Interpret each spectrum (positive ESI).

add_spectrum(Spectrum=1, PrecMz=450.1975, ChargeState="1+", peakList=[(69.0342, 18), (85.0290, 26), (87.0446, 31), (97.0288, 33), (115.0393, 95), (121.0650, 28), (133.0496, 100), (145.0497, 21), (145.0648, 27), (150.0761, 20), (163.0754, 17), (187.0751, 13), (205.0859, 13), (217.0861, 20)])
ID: osmanthuside H, OCC1(O)COC(OCC2OC(OCCc3ccc(O)cc3)C(O)C(O)C2O)C1O or a close isomer (C19H28O11, [M+NH4]+). Class: Phenols. Elutes at 3.3 min.
Peak formulas, by exact mass: 217.0861 C13H13O3+ | 205.0859 C12H13O3+ | 187.0751 C12H11O2+ | 163.0754 C10H11O2+ | 150.0761 C5H12NO4+ | 145.0648 C10H9O+ | 145.0497 C6H9O4+ | 133.0496 C5H9O4+ | 121.0650 C8H9O+ | 115.0393 C5H7O3+ | 97.0288 C5H5O2+ | 87.0446 C4H7O2+ | 85.0290 C4H5O2+ | 69.0342 C4H5O+

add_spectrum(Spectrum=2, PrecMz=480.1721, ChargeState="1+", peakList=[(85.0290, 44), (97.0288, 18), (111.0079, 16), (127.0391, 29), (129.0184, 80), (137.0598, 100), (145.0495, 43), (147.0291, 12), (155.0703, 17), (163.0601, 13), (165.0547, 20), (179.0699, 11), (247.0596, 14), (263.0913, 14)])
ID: C19H30NO13+; most likely C19H26O13 as [M+NH4]+. No structure assigned. Class: Organooxygen compounds. Elutes at 3.1 min.
Peak formulas, by exact mass: 263.0913 C14H15O5+ | 247.0596 C13H11O5+ | 179.0699 C10H11O3+ | 165.0547 C9H9O3+ | 163.0601 C6H11O5+ | 155.0703 C8H11O3+ | 147.0291 C5H7O5+ | 145.0495 C6H9O4+ | 137.0598 C8H9O2+ | 129.0184 C5H5O4+ | 127.0391 C6H7O3+ | 111.0079 C5H3O3+ | 97.0288 C5H5O2+ | 85.0290 C4H5O2+

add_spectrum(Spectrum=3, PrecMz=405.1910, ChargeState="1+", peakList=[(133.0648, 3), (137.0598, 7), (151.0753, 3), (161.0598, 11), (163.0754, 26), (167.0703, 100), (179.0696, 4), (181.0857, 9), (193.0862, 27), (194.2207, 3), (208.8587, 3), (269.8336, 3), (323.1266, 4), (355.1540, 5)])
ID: Composition C22H29O7+; not identified further. Elutes at 4.2 min.
Peak formulas, by exact mass: 355.1540 C21H23O5+ loss of CH6O2 | 323.1266 C20H19O4+ loss of C2H10O3 | 193.0862 C11H13O3+ | 181.0857 C10H13O3+ | 167.0703 C9H11O3+ | 163.0754 C10H11O2+ | 161.0598 C10H9O2+ | 137.0598 C8H9O2+

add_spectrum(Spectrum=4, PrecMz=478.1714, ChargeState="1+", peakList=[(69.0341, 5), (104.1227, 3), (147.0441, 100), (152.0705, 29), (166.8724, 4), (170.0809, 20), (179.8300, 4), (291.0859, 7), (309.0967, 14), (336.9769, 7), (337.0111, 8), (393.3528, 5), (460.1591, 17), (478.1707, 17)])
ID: Composition C23H28NO10+; not identified further. Elutes at 3.5 min.
Peak formulas, by exact mass: 478.1707 precursor | 460.1591 C23H26NO9+ loss of H2O | 309.0967 C15H17O7+ loss of C8H11NO3 | 291.0859 C15H15O6+ loss of C8H13NO4 | 170.0809 C8H12NO3+ | 152.0705 C8H10NO2+ | 147.0441 C9H7O2+ | 69.0341 C4H5O+

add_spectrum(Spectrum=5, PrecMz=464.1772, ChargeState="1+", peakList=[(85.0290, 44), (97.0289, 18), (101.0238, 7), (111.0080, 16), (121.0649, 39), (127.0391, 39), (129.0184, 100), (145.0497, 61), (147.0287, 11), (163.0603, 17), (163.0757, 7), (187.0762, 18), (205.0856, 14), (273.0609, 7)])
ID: C19H30NO12+; most likely C19H26O12 as [M+NH4]+. No structure assigned. Class: Organooxygen compounds. Elutes at 3.5 min.
Peak formulas, by exact mass: 273.0609 C11H13O8+ loss of C8H17NO4 | 205.0856 C12H13O3+ | 187.0762 C12H11O2+ | 163.0757 C10H11O2+ | 163.0603 C6H11O5+ | 147.0287 C5H7O5+ | 145.0497 C6H9O4+ | 129.0184 C5H5O4+ | 127.0391 C6H7O3+ | 121.0649 C8H9O+ | 111.0080 C5H3O3+ | 101.0238 C4H5O3+ | 97.0289 C5H5O2+ | 85.0290 C4H5O2+

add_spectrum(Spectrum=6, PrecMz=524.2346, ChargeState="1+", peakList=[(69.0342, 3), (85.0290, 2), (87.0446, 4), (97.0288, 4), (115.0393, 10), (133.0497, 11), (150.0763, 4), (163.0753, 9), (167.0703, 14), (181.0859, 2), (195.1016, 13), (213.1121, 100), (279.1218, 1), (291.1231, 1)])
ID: C22H38NO13+; most likely C22H34O13 as [M+NH4]+. No structure assigned. Class: Organooxygen compounds. Elutes at 3.8 min.
Peak formulas, by exact mass: 213.1121 C11H17O4+ | 195.1016 C11H15O3+ | 167.0703 C9H11O3+ | 163.0753 C10H11O2+ | 133.0497 C5H9O4+ | 115.0393 C5H7O3+ | 97.0288 C5H5O2+ | 87.0446 C4H7O2+
Candidates for C22H34O13 [M+NH4]+, with the chance of each: 0.14 COc1cc(CCCO)cc(OC)c1OC1OC(COC2OCC(O)C(O)C2O)C(O)C(O)C1O (in silico) | 0.86 not listed

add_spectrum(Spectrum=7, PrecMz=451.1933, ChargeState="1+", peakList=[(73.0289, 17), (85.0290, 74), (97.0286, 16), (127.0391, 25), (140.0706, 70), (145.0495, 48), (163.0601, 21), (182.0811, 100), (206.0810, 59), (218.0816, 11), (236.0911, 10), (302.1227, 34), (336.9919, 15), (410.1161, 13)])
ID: C18H31N2O11+; most likely C18H27NO11 as [M+NH4]+. No structure assigned. Elutes at 3.7 min.
Peak formulas, by exact mass: 302.1227 C13H20NO7+ loss of C5H11NO4 | 236.0911 C12H14NO4+ | 218.0816 C12H12NO3+ | 206.0810 C11H12NO3+ | 182.0811 C9H12NO3+ | 163.0601 C6H11O5+ | 145.0495 C6H9O4+ | 140.0706 C7H10NO2+ | 127.0391 C6H7O3+ | 97.0286 C5H5O2+ | 85.0290 C4H5O2+ | 73.0289 C3H5O2+

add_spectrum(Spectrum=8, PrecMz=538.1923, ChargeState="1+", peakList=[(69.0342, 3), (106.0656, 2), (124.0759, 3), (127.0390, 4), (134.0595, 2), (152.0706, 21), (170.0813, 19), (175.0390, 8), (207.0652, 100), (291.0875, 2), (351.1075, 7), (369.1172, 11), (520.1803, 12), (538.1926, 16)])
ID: C25H32NO12+; most likely C25H31NO12 as [M+H]+. No structure assigned. Elutes at 3.5 min.
Peak formulas, by exact mass: 538.1926 precursor | 520.1803 C25H30NO11+ loss of H2O | 369.1172 C17H21O9+ loss of C8H11NO3 | 351.1075 C17H19O8+ loss of C8H13NO4 | 207.0652 C11H11O4+ | 175.0390 C10H7O3+ | 170.0813 C8H12NO3+ | 152.0706 C8H10NO2+
Candidates for C25H31NO12 [M+H]+, with the chance of each: 0.19 COc1cc(C=CC(=O)OCC2OC(OCc3cnc(C)c(O)c3CO)C(O)C(O)C2O)cc(OC)c1O (in silico) | 0.81 not listed

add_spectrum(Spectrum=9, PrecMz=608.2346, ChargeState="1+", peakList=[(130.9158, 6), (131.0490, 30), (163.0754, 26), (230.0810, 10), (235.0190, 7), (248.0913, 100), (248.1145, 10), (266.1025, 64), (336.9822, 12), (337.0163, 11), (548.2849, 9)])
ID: Composition C29H38NO13+; not identified further. Elutes at 3.7 min.
Peak formulas, by exact mass: 266.1025 C13H16NO5+ | 248.0913 C13H14NO4+ | 230.0810 C13H12NO3+ | 163.0754 C10H11O2+ | 131.0490 C9H7O+

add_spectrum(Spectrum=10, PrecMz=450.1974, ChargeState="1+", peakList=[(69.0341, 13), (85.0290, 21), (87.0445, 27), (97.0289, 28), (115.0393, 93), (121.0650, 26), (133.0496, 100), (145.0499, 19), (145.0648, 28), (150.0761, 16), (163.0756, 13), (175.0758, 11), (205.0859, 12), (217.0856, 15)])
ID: osmanthuside H, OCC1(O)COC(OCC2OC(OCCc3ccc(O)cc3)C(O)C(O)C2O)C1O or a close isomer (C19H28O11, [M+NH4]+). Class: Phenols. Elutes at 3.3 min.
Peak formulas, by exact mass: 217.0856 C13H13O3+ | 205.0859 C12H13O3+ | 175.0758 C11H11O2+ | 163.0756 C10H11O2+ | 150.0761 C5H12NO4+ | 145.0648 C10H9O+ | 145.0499 C6H9O4+ | 133.0496 C5H9O4+ | 121.0650 C8H9O+ | 115.0393 C5H7O3+ | 97.0289 C5H5O2+ | 87.0445 C4H7O2+ | 85.0290 C4H5O2+ | 69.0341 C4H5O+

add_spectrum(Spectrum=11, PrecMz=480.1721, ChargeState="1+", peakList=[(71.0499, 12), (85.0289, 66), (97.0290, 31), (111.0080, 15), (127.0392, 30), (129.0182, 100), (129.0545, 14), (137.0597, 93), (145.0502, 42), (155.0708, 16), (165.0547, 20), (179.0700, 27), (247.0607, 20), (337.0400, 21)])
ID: C19H30NO13+; most likely C19H26O13 as [M+NH4]+. No structure assigned. Class: Organooxygen compounds. Elutes at 3.1 min.
Peak formulas, by exact mass: 337.0400 C11H13O12+ loss of C8H17NO | 247.0607 C13H11O5+ | 179.0700 C10H11O3+ | 165.0547 C9H9O3+ | 155.0708 C8H11O3+ | 145.0502 C6H9O4+ | 137.0597 C8H9O2+ | 129.0545 C6H9O3+ | 129.0182 C5H5O4+ | 127.0392 C6H7O3+ | 111.0080 C5H3O3+ | 97.0290 C5H5O2+ | 85.0289 C4H5O2+ | 71.0499 C4H7O+

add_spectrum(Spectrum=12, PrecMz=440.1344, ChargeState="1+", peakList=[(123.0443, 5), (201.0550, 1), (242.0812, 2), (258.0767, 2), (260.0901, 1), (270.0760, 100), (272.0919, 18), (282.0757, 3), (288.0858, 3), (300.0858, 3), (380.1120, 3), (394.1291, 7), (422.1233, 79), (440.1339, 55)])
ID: Composition C23H22NO8+; not identified further. Elutes at 3.7 min.
Peak formulas, by exact mass: 440.1339 precursor | 422.1233 C23H20NO7+ loss of H2O | 394.1291 C22H20NO6+ loss of CH2O2 | 272.0919 C15H14NO4+ loss of C8H8O4 | 270.0760 C15H12NO4+ loss of C8H10O4 | 123.0443 C7H7O2+

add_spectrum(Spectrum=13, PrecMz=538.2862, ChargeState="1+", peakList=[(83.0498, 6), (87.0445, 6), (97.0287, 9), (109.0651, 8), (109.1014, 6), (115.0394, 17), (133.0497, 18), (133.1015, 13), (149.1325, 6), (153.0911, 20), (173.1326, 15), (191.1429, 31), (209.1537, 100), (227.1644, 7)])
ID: C24H44NO12+; most likely C24H40O12 as [M+NH4]+. No structure assigned. Elutes at 3.9 min.
Peak formulas, by exact mass: 227.1644 C13H23O3+ | 209.1537 C13H21O2+ | 191.1429 C13H19O+ | 173.1326 C13H17+ | 153.0911 C9H13O2+ | 149.1325 C11H17+ | 133.1015 C10H13+ | 133.0497 C5H9O4+ | 115.0394 C5H7O3+ | 109.1014 C8H13+ | 109.0651 C7H9O+ | 97.0287 C5H5O2+ | 87.0445 C4H7O2+ | 83.0498 C5H7O+

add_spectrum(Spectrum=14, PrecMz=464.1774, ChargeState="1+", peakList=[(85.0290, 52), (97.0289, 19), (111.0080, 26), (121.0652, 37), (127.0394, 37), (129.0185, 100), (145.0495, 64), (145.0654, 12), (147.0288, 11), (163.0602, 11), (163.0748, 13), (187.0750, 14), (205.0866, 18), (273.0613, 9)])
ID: C19H30NO12+; most likely C19H26O12 as [M+NH4]+. No structure assigned. Class: Organooxygen compounds. Elutes at 3.5 min.
Peak formulas, by exact mass: 273.0613 C11H13O8+ loss of C8H17NO4 | 205.0866 C12H13O3+ | 187.0750 C12H11O2+ | 163.0748 C10H11O2+ | 163.0602 C6H11O5+ | 147.0288 C5H7O5+ | 145.0654 C10H9O+ | 145.0495 C6H9O4+ | 129.0185 C5H5O4+ | 127.0394 C6H7O3+ | 121.0652 C8H9O+ | 111.0080 C5H3O3+ | 97.0289 C5H5O2+ | 85.0290 C4H5O2+

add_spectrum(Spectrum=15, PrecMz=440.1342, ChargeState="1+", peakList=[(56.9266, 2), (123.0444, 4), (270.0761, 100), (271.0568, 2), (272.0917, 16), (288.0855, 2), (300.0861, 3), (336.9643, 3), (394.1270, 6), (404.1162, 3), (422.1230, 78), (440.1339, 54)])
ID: Composition C23H22NO8+; not identified further. Elutes at 4.1 min.
Peak formulas, by exact mass: 440.1339 precursor | 422.1230 C23H20NO7+ loss of H2O | 394.1270 C22H20NO6+ loss of CH2O2 | 272.0917 C15H14NO4+ loss of C8H8O4 | 270.0761 C15H12NO4+ loss of C8H10O4

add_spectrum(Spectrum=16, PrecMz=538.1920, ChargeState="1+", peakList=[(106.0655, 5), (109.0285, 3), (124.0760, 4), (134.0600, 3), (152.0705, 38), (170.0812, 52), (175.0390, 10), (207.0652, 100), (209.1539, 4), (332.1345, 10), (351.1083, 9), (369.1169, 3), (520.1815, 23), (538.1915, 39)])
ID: Composition C25H32NO12+; not identified further. Elutes at 3.9 min.
Peak formulas, by exact mass: 538.1915 precursor | 520.1815 C25H30NO11+ loss of H2O | 351.1083 C17H19O8+ loss of C8H13NO4 | 332.1345 C14H22NO8+ | 209.1539 C13H21O2+ | 207.0652 C11H11O4+ | 175.0390 C10H7O3+ | 170.0812 C8H12NO3+ | 152.0705 C8H10NO2+ | 124.0760 C7H10NO+ | 106.0655 C7H8N+

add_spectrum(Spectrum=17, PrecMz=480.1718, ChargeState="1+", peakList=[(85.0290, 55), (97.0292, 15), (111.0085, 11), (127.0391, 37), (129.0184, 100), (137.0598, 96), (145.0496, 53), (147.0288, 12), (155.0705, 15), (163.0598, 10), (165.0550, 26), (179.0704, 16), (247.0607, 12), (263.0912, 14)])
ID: C19H30NO13+; most likely C19H26O13 as [M+NH4]+. No structure assigned. Class: Organooxygen compounds. Elutes at 3.1 min.
Peak formulas, by exact mass: 263.0912 C14H15O5+ | 247.0607 C13H11O5+ | 179.0704 C10H11O3+ | 165.0550 C9H9O3+ | 163.0598 C6H11O5+ | 155.0705 C8H11O3+ | 147.0288 C5H7O5+ | 145.0496 C6H9O4+ | 137.0598 C8H9O2+ | 129.0184 C5H5O4+ | 127.0391 C6H7O3+ | 111.0085 C5H3O3+ | 97.0292 C5H5O2+ | 85.0290 C4H5O2+

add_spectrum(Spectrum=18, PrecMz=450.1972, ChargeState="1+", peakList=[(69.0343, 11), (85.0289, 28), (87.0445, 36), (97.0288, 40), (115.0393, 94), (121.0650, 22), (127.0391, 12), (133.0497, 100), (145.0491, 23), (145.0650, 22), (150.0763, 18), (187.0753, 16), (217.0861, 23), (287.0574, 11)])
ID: osmanthuside H, OCC1(O)COC(OCC2OC(OCCc3ccc(O)cc3)C(O)C(O)C2O)C1O or a close isomer (C19H28O11, [M+NH4]+). Class: Phenols. Elutes at 3.4 min.
Peak formulas, by exact mass: 217.0861 C13H13O3+ | 187.0753 C12H11O2+ | 150.0763 C5H12NO4+ | 145.0650 C10H9O+ | 145.0491 C6H9O4+ | 133.0497 C5H9O4+ | 127.0391 C6H7O3+ | 121.0650 C8H9O+ | 115.0393 C5H7O3+ | 97.0288 C5H5O2+ | 87.0445 C4H7O2+ | 85.0289 C4H5O2+ | 69.0343 C4H5O+

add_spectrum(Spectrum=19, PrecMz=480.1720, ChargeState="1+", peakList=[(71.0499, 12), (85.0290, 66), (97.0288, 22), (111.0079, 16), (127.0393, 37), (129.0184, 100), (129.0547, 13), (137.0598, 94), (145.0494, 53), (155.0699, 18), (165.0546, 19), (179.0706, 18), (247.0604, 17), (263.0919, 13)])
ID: C19H30NO13+; most likely C19H26O13 as [M+NH4]+. No structure assigned. Class: Organooxygen compounds. Elutes at 3.1 min.
Peak formulas, by exact mass: 263.0919 C14H15O5+ | 247.0604 C13H11O5+ | 179.0706 C10H11O3+ | 165.0546 C9H9O3+ | 155.0699 C8H11O3+ | 145.0494 C6H9O4+ | 137.0598 C8H9O2+ | 129.0547 C6H9O3+ | 129.0184 C5H5O4+ | 127.0393 C6H7O3+ | 111.0079 C5H3O3+ | 97.0288 C5H5O2+ | 85.0290 C4H5O2+ | 71.0499 C4H7O+

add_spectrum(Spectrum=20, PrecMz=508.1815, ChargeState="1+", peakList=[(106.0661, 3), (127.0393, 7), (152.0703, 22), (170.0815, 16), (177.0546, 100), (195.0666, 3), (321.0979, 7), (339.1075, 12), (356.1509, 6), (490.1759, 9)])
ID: C24H30NO11+; most likely C24H29NO11 as [M+H]+. No structure assigned. Elutes at 3.6 min.
Peak formulas, by exact mass: 356.1509 C20H22NO5+ loss of C4H8O6 | 339.1075 C16H19O8+ loss of C8H11NO3 | 321.0979 C16H17O7+ loss of C8H13NO4 | 177.0546 C10H9O3+ | 170.0815 C8H12NO3+ | 152.0703 C8H10NO2+ | 127.0393 C6H7O3+
Candidates for C24H29NO11 [M+H]+, with the chance of each: 0.17 COc1cc(C=CC(=O)OCC2OC(OCc3cnc(C)c(O)c3CO)C(O)C(O)C2O)ccc1O (in silico) | 0.83 not listed

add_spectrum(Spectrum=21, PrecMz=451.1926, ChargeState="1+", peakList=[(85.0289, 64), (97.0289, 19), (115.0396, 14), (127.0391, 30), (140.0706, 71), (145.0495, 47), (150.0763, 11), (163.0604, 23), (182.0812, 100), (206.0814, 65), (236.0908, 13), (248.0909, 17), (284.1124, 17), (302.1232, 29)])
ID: C18H31N2O11+; most likely C18H27NO11 as [M+NH4]+. No structure assigned. Elutes at 3.7 min.
Peak formulas, by exact mass: 302.1232 C13H20NO7+ loss of C5H11NO4 | 284.1124 C13H18NO6+ loss of C5H13NO5 | 248.0909 C13H14NO4+ | 236.0908 C12H14NO4+ | 206.0814 C11H12NO3+ | 182.0812 C9H12NO3+ | 163.0604 C6H11O5+ | 150.0763 C5H12NO4+ | 145.0495 C6H9O4+ | 140.0706 C7H10NO2+ | 127.0391 C6H7O3+ | 115.0396 C5H7O3+ | 97.0289 C5H5O2+ | 85.0289 C4H5O2+

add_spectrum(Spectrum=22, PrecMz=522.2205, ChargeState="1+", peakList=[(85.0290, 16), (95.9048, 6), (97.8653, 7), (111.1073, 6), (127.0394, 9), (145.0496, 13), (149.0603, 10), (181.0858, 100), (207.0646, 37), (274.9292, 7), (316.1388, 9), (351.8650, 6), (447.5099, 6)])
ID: C22H36NO13+; most likely C22H32O13 as [M+NH4]+. No structure assigned. Class: Organooxygen compounds. Elutes at 4.2 min.
Peak formulas, by exact mass: 316.1388 C14H22NO7+ | 207.0646 C11H11O4+ | 181.0858 C10H13O3+ | 149.0603 C9H9O2+ | 145.0496 C6H9O4+ | 127.0394 C6H7O3+ | 85.0290 C4H5O2+

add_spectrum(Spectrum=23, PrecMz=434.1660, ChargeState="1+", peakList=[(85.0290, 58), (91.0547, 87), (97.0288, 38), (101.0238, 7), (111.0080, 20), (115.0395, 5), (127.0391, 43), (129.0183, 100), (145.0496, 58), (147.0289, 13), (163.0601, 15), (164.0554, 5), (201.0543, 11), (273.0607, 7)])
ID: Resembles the [M+NH4]+ spectrum of Benzyl gentiobioside (OCC1OC(OCC2OC(OCc3ccccc3)C(O)C(O)C2O)C(O)C(O)C1O, m/z 450.1970); the precursor differs by -CH4. Formula C18H24O11, [M+NH4]+. Treat the relationship as a lead only. Elutes at 4.0 min.
Peak formulas, by exact mass: 273.0607 C11H13O8+ loss of C7H15NO3 | 201.0543 C12H9O3+ | 164.0554 C5H10NO5+ | 163.0601 C6H11O5+ | 147.0289 C5H7O5+ | 145.0496 C6H9O4+ | 129.0183 C5H5O4+ | 127.0391 C6H7O3+ | 115.0395 C5H7O3+ | 111.0080 C5H3O3+ | 101.0238 C4H5O3+ | 97.0288 C5H5O2+ | 91.0547 C7H7+ | 85.0290 C4H5O2+

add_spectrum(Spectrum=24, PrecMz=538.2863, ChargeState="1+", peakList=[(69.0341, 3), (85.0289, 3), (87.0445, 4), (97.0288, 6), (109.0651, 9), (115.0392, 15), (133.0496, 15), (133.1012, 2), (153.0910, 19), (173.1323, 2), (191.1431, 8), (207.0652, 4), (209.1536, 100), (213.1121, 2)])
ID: C24H44NO12+; most likely C24H40O12 as [M+NH4]+. No structure assigned. Elutes at 3.9 min.
Peak formulas, by exact mass: 209.1536 C13H21O2+ | 191.1431 C13H19O+ | 153.0910 C9H13O2+ | 133.0496 C5H9O4+ | 115.0392 C5H7O3+ | 109.0651 C7H9O+ | 97.0288 C5H5O2+ | 87.0445 C4H7O2+

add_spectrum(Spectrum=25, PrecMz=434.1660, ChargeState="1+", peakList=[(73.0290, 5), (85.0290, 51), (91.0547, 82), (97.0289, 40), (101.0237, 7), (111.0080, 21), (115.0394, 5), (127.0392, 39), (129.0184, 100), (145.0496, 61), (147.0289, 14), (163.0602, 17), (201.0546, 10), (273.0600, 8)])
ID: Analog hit: Benzyl gentiobioside | OCC1OC(OCC2OC(OCc3ccccc3)C(O)C(O)C2O)C(O)C(O)C1O | [M+NH4]+ | delta -16.0313 | -CH4. Ion C18H28NO11+, neutral C18H24O11. The formula is firmer than the structure. Elutes at 4.0 min.
Peak formulas, by exact mass: 273.0600 C11H13O8+ loss of C7H15NO3 | 201.0546 C12H9O3+ | 163.0602 C6H11O5+ | 147.0289 C5H7O5+ | 145.0496 C6H9O4+ | 129.0184 C5H5O4+ | 127.0392 C6H7O3+ | 115.0394 C5H7O3+ | 111.0080 C5H3O3+ | 101.0237 C4H5O3+ | 97.0289 C5H5O2+ | 91.0547 C7H7+ | 85.0290 C4H5O2+ | 73.0290 C3H5O2+

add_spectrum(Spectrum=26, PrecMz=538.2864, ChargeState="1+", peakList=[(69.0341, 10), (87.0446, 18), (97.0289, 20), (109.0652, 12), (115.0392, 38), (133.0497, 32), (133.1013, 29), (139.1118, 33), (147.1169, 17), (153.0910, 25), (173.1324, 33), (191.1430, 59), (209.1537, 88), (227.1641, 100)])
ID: C24H44NO12+; most likely C24H40O12 as [M+NH4]+. No structure assigned. Elutes at 3.8 min.
Peak formulas, by exact mass: 227.1641 C13H23O3+ | 209.1537 C13H21O2+ | 191.1430 C13H19O+ | 173.1324 C13H17+ | 153.0910 C9H13O2+ | 147.1169 C11H15+ | 139.1118 C9H15O+ | 133.1013 C10H13+ | 133.0497 C5H9O4+ | 115.0392 C5H7O3+ | 109.0652 C7H9O+ | 97.0289 C5H5O2+ | 87.0446 C4H7O2+ | 69.0341 C4H5O+

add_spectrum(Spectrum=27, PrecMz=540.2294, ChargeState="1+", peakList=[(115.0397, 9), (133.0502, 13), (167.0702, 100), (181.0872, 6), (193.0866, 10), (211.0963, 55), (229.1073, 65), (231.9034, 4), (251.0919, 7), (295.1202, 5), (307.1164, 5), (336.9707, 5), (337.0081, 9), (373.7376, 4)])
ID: C22H38NO14+; most likely C22H34O14 as [M+NH4]+. No structure assigned. Elutes at 3.3 min.
Peak formulas, by exact mass: 251.0919 C13H15O5+ | 229.1073 C11H17O5+ | 211.0963 C11H15O4+ | 193.0866 C11H13O3+ | 167.0702 C9H11O3+ | 133.0502 C5H9O4+ | 115.0397 C5H7O3+
Candidates for C22H34O14 [M+NH4]+, with the chance of each: 0.10 COc1cc(CC(O)CO)cc(OC)c1OC1OC(COC2OCC(O)(CO)C2O)C(O)C(O)C1O (in silico) | 0.90 not listed

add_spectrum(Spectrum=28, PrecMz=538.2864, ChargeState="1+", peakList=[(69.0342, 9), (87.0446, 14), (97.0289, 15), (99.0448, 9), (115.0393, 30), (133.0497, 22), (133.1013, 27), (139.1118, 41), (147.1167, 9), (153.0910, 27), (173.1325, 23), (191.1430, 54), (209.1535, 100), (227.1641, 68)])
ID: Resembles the [M+NH4]+ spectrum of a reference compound (CC1CCC2(O1)C(C)(C)CC(OC1OC(COC3OCC(O)(CO)C3O)C(O)C(O)C1O)CC2(C)O, m/z 540.3015); the precursor differs by -H2. Formula C24H40O12, [M+NH4]+. The scaffold is a hypothesis. Elutes at 3.7 min.
Peak formulas, by exact mass: 227.1641 C13H23O3+ | 209.1535 C13H21O2+ | 191.1430 C13H19O+ | 173.1325 C13H17+ | 153.0910 C9H13O2+ | 133.1013 C10H13+ | 133.0497 C5H9O4+ | 115.0393 C5H7O3+ | 99.0448 C5H7O2+ | 97.0289 C5H5O2+ | 87.0446 C4H7O2+ | 69.0342 C4H5O+

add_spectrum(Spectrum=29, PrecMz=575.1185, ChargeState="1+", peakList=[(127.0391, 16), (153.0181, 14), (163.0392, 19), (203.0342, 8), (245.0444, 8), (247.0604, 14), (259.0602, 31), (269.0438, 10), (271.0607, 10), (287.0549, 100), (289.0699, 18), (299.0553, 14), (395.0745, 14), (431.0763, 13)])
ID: C30H23O12+; most likely C30H22O12 as [M+H]+. No structure assigned. Elutes at 4.1 min.
Peak formulas, by exact mass: 431.0763 C24H15O8+ loss of C6H8O4 | 395.0745 C21H15O8+ loss of C9H8O4 | 299.0553 C16H11O6+ | 289.0699 C15H13O6+ | 287.0549 C15H11O6+ | 271.0607 C15H11O5+ | 269.0438 C15H9O5+ | 259.0602 C14H11O5+ | 247.0604 C13H11O5+ | 245.0444 C13H9O5+ | 203.0342 C11H7O4+ | 163.0392 C9H7O3+ | 153.0181 C7H5O4+ | 127.0391 C6H7O3+
Candidates for C30H22O12 [M+H]+, with the chance of each: 0.06 O=C1Cc2c(O)cc3c(c2OC1c1ccc(O)c(O)c1)C1c2c(O)cc(O)cc2OC(c2ccc(O)c(O)c2)(O3)C1O (in silico) | 0.04 O=C1Cc2c(O)cc(O)c(C3C(=O)C(c4ccc(O)c(O)c4)Oc4cc(O)cc(O)c43)c2OC1c1ccc(O)c(O)c1 | 0.90 not listed

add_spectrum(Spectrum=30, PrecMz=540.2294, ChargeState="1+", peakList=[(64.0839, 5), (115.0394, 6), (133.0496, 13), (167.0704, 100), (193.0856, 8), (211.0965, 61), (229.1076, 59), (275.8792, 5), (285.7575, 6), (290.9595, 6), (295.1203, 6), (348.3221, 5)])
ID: C22H38NO14+; most likely C22H34O14 as [M+NH4]+. No structure assigned. Elutes at 3.3 min.
Peak formulas, by exact mass: 229.1076 C11H17O5+ | 211.0965 C11H15O4+ | 193.0856 C11H13O3+ | 167.0704 C9H11O3+ | 133.0496 C5H9O4+ | 115.0394 C5H7O3+
Candidates for C22H34O14 [M+NH4]+, with the chance of each: 0.10 COc1cc(CC(O)CO)cc(OC)c1OC1OC(COC2OCC(O)(CO)C2O)C(O)C(O)C1O (in silico) | 0.90 not listed

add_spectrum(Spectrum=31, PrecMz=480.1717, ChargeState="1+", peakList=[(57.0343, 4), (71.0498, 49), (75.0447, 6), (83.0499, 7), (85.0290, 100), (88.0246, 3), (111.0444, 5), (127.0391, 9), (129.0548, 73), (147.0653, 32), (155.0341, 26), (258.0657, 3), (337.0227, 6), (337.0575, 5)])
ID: C19H30NO13+; most likely C19H26O13 as [M+NH4]+. No structure assigned. Class: Organooxygen compounds. Elutes at 3.0 min.
Peak formulas, by exact mass: 155.0341 C7H7O4+ | 147.0653 C6H11O4+ | 129.0548 C6H9O3+ | 127.0391 C6H7O3+ | 111.0444 C6H7O2+ | 85.0290 C4H5O2+ | 83.0499 C5H7O+ | 75.0447 C3H7O2+ | 71.0498 C4H7O+ | 57.0343 C3H5O+

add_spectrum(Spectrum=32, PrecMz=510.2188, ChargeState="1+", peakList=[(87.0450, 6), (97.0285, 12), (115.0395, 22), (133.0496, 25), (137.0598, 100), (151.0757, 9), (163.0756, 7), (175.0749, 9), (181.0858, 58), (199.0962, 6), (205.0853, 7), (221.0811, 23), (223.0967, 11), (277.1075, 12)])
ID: C21H36NO13+; most likely C21H32O13 as [M+NH4]+. No structure assigned. Elutes at 3.2 min.
Peak formulas, by exact mass: 277.1075 C15H17O5+ | 223.0967 C12H15O4+ | 221.0811 C12H13O4+ | 205.0853 C12H13O3+ | 199.0962 C10H15O4+ | 181.0858 C10H13O3+ | 175.0749 C11H11O2+ | 163.0756 C10H11O2+ | 151.0757 C9H11O2+ | 137.0598 C8H9O2+ | 133.0496 C5H9O4+ | 115.0395 C5H7O3+ | 97.0285 C5H5O2+ | 87.0450 C4H7O2+

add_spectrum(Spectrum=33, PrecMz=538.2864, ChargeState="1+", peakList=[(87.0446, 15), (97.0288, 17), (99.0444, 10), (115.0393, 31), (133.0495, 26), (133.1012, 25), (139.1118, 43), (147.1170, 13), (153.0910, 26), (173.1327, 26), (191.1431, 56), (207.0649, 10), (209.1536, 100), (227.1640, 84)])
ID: C24H44NO12+; most likely C24H40O12 as [M+NH4]+. No structure assigned. Elutes at 3.8 min.
Peak formulas, by exact mass: 227.1640 C13H23O3+ | 209.1536 C13H21O2+ | 207.0649 C11H11O4+ | 191.1431 C13H19O+ | 173.1327 C13H17+ | 153.0910 C9H13O2+ | 147.1170 C11H15+ | 139.1118 C9H15O+ | 133.1012 C10H13+ | 133.0495 C5H9O4+ | 115.0393 C5H7O3+ | 99.0444 C5H7O2+ | 97.0288 C5H5O2+ | 87.0446 C4H7O2+

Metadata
Species: Cinnamomum verum
Instrument: Orbitrap Fusion
Study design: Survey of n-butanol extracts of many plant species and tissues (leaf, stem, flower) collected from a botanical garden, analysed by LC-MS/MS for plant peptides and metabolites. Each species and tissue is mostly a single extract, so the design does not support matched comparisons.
Material: leaf
Setting: botanical garden, adult live plants
Dataset: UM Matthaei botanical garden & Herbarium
Keywords: Plant peptides
Repository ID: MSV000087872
